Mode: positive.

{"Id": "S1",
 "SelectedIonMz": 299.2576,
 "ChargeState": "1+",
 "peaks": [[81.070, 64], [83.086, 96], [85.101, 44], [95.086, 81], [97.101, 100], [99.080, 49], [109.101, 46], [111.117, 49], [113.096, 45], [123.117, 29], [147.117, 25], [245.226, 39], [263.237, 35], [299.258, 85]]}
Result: Composition C18H35O3+; not identified further. Estimated probability 1.00. RT = 5.7 min

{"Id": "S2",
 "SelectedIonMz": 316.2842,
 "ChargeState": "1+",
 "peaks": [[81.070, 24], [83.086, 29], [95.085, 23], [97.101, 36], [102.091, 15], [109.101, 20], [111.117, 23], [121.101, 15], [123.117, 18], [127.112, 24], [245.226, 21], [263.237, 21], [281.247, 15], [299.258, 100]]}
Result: Ion C18H38NO3+, likely [M+NH4]+ of C18H34O3; structure open. Class: Fatty Acyls. Estimated probability 0.97. RT = 5.7 min.
Ranked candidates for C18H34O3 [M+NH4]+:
  0.29 FA 18:1+1O, CCCCCCCCC1OC1CCCCCCCC(=O)O
  0.25 10-Oxooctadecanoic acid, CCCCCCCCC(=O)CCCCCCCCC(=O)O
  0.04 9-Oxooctadecanoic acid, CCCCCCCCCC(=O)CCCCCCCC(=O)O
  0.42 none of these

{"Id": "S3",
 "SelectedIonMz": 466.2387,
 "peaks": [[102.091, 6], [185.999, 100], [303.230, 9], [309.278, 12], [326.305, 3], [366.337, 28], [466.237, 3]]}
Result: Unknown. RT = 5.9 min

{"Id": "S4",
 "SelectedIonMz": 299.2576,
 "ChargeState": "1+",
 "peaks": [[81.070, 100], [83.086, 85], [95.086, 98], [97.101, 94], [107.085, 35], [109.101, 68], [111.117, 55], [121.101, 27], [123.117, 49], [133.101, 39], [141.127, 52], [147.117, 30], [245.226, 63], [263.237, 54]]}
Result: Fragment formulas: 245.226 C18H29+, 109.101 C8H13+, 97.101 C7H13+, 95.086 C7H11+, 83.086 C6H11+, 81.070 C6H9+. Composition C18H35O3+; not identified further. Estimated probability 1.00. RT = 5.9 min

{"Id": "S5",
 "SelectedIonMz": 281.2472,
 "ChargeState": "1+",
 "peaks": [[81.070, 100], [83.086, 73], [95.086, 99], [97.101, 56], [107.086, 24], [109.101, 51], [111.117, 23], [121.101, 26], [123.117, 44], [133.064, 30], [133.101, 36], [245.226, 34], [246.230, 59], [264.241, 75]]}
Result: Composition C18H33O2+; not identified further. Estimated probability 1.00. RT = 5.9 min

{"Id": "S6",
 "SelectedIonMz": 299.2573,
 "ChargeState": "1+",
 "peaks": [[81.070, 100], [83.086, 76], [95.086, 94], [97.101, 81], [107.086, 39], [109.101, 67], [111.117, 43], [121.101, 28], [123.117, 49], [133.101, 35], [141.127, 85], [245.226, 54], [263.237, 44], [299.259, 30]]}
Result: Composition C18H35O3+; not identified further. Estimated probability 1.00. RT = 6.0 min

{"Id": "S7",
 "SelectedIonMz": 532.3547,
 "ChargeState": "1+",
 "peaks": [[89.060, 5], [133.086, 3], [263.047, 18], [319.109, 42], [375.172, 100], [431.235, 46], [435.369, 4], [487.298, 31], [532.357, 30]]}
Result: No annotation. RT = 6.1 min

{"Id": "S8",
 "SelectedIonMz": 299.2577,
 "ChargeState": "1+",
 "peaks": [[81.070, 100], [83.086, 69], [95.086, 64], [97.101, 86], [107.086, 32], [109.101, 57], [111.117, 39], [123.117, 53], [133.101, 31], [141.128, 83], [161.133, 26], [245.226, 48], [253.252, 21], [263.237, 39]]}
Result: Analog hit: FA 18:2 | [M+H]+ | delta +18.0106 | +H2O. Ion formula C18H35O3+. Probably water added: a hydrated form, or a less dehydrated ion of the same compound; the site is not known. The scaffold is a hypothesis. RT = 6.1 min

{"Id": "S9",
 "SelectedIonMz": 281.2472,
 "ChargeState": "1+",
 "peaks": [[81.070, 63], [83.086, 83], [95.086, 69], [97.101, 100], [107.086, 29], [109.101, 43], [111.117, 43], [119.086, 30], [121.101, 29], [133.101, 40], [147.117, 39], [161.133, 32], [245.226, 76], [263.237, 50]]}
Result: Assigned ions: 97.101 C7H13+, 83.086 C6H11+. Ion C18H33O2+, likely [M+H]+ of C18H32O2; structure open. Class: Fatty Acyls. Estimated probability 0.82. RT = 6.4 min

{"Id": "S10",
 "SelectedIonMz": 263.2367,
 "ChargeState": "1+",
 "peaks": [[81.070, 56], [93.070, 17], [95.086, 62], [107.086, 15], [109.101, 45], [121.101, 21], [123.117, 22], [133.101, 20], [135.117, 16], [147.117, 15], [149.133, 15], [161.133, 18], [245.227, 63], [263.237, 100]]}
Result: Fragment formulas: 245.227 C18H29+, 95.086 C7H11+, 81.070 C6H9+. Composition C18H31O+; not identified further. Class: Fatty Acyls. Estimated probability 1.00. RT = 6.4 min

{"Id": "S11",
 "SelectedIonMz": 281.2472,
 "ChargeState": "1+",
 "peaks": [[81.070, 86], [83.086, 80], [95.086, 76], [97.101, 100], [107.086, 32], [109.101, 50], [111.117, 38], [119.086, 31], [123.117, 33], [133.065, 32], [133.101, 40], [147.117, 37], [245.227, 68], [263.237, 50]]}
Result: Composition C18H33O2+; not identified further. Class: Fatty Acyls. Estimated probability 1.00. RT = 6.5 min

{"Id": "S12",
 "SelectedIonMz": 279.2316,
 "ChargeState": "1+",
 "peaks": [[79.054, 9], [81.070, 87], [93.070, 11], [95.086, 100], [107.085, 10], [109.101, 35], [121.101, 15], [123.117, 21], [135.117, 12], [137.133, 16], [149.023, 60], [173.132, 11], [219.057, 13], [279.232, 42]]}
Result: Fragments: 95.086 C7H11+, 81.070 C6H9+. Composition C18H31O2+; not identified further. Estimated probability 1.00. RT = 6.5 min

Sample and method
Organism or sample type: Homo sapiens
MS platform: Q Exactive
Preparation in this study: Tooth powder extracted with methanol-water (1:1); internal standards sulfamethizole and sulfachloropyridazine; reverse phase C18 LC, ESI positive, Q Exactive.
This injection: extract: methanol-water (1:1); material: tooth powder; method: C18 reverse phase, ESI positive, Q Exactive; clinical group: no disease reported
Study: phase2 1000 teeth
